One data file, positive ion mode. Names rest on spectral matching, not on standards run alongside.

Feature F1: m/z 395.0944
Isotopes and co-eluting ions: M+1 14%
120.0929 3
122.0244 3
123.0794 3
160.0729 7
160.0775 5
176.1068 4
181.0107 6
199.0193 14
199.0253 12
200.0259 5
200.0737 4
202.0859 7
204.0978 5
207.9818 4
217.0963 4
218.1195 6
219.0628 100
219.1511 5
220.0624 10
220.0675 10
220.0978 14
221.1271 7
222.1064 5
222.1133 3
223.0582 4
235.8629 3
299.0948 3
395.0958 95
Ion formula C16H20NaO10+; adduct and structure open. Likely class: Organooxygen compounds. Retention 123 s. CE 15.
Peaks: m/z 181.0107 C6H6NaO5+; m/z 199.0253 C8H7O6+; m/z 219.0628 C10H12NaO4+; m/z 395.0958 precursor

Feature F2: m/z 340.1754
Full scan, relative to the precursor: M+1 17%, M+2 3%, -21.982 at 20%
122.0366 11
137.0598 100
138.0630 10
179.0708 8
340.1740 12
Ion formula C17H26NO6+; adduct and structure open. Retention 129 s. CE 15.
Peaks: m/z 137.0598 C8H9O2+; m/z 179.0708 C10H11O3+; m/z 340.1740 precursor

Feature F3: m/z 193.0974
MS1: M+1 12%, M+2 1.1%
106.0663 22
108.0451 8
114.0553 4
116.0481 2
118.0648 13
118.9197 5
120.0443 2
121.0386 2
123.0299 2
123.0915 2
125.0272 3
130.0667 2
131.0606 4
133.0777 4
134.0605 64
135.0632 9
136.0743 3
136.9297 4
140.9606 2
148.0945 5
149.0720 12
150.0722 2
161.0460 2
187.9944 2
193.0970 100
C10H12N2O2, [M+H]+: 3-Hydroxycotinine or an isomer (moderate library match). CN1C(=O)C(O)CC1c1cccnc1. Class: Organoheterocyclic compounds > Pyridines and derivatives. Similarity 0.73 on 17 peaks. Retention 55 s. CE 15.
Peaks: m/z 118.0648 C8H8N+ (loss of C2H5NO2); m/z 120.0443 C7H6NO+ (loss of C3H7NO); m/z 123.0915 C7H11N2+ (loss of C3H2O2); m/z 131.0606 C8H7N2+ (loss of C2H6O2); m/z 134.0605 C8H8NO+ (loss of C2H5NO); m/z 149.0720 C8H9N2O+ (loss of C2H4O); m/z 193.0970 precursor

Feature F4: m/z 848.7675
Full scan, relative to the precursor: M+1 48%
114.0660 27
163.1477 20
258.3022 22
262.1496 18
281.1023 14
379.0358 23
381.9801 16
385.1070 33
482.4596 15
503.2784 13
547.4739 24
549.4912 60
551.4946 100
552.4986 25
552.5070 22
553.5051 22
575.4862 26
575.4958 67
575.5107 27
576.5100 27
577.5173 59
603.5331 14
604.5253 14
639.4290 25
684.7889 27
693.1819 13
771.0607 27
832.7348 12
Ion formula C53H102NO6+; adduct and structure open. Likely class: Glycerolipids. Retention 733 s. CE 15.
Peaks: m/z 163.1477 C12H19+; m/z 482.4596 C30H60NO3+; m/z 547.4739 C35H63O4+; m/z 549.4912 C35H65O4+; m/z 577.5173 C37H69O4+; m/z 603.5331 C39H71O4+; m/z 604.5253 C38H70NO4+; m/z 832.7348 C52H98NO6+ (loss of CH4)

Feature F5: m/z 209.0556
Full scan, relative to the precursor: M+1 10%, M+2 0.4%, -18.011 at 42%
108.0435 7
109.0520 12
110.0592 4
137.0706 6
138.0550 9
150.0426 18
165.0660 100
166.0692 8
Likely formula C9H8N2O4 ([M+H]+, ion C9H9N2O4+). Retention 50 s. CE 15.
Peaks: m/z 108.0435 C6H6NO+; m/z 137.0706 C7H9N2O+ (loss of C2O3); m/z 138.0550 C7H8NO2+ (loss of C2HNO2); m/z 165.0660 C8H9N2O2+ (loss of CO2)

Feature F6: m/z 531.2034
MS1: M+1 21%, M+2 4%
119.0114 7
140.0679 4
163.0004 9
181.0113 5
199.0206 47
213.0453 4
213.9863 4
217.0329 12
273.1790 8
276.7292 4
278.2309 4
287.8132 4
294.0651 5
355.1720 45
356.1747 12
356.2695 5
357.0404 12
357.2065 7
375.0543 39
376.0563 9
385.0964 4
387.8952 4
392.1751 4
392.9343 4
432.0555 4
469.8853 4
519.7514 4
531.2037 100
Likely formula C22H36O13 ([M+Na]+, ion C22H36NaO13+). Retention 363 s. CE 15.
Peaks: m/z 119.0114 C5H4NaO2+; m/z 163.0004 C6H4NaO4+; m/z 181.0113 C6H6NaO5+; m/z 199.0206 C6H8NaO6+; m/z 355.1720 C16H28NaO7+; m/z 357.0404 C12H14NaO11+; m/z 357.2065 C20H30NaO4+; m/z 375.0543 C12H16NaO12+; m/z 531.2037 precursor

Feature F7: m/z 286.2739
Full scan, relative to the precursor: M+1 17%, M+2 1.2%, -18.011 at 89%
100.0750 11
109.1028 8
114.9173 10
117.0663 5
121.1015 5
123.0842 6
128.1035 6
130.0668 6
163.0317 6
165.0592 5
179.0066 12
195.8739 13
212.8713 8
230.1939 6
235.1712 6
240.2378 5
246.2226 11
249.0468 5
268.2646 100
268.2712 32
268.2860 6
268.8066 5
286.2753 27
Ion formula C17H36NO2+; adduct and structure open. Retention 449 s. CE 15.
Peaks: m/z 100.0750 C5H10NO+; m/z 121.1015 C9H13+; m/z 268.2646 C17H34NO+ (loss of H2O); m/z 286.2753 precursor

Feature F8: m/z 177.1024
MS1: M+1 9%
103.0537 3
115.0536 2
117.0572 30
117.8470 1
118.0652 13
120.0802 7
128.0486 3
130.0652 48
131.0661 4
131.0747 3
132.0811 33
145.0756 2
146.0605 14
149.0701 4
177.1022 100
Likely formula C10H12N2O ([M+H]+, ion C10H13N2O+). Likely class: Pyridines and derivatives. Retention 83 s. CE 15.
Chance of each structure for C10H12N2O [M+H]+: 21% cotinine, CN1C(=O)CCC1c1cccnc1; 79% not listed
Peaks: m/z 103.0537 C8H7+ (loss of C2H6N2O); m/z 118.0652 C8H8N+ (loss of C2H5NO); m/z 120.0802 C8H10N+ (loss of C2H3NO); m/z 128.0486 C9H6N+ (loss of CH7NO); m/z 130.0652 C9H8N+ (loss of CH5NO); m/z 132.0811 C9H10N+ (loss of CH3NO); m/z 146.0605 C9H8NO+ (loss of CH5N); m/z 149.0701 C8H9N2O+ (loss of C2H4); m/z 177.1022 precursor

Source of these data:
Acquired on: Waters SYNAPT G2-S
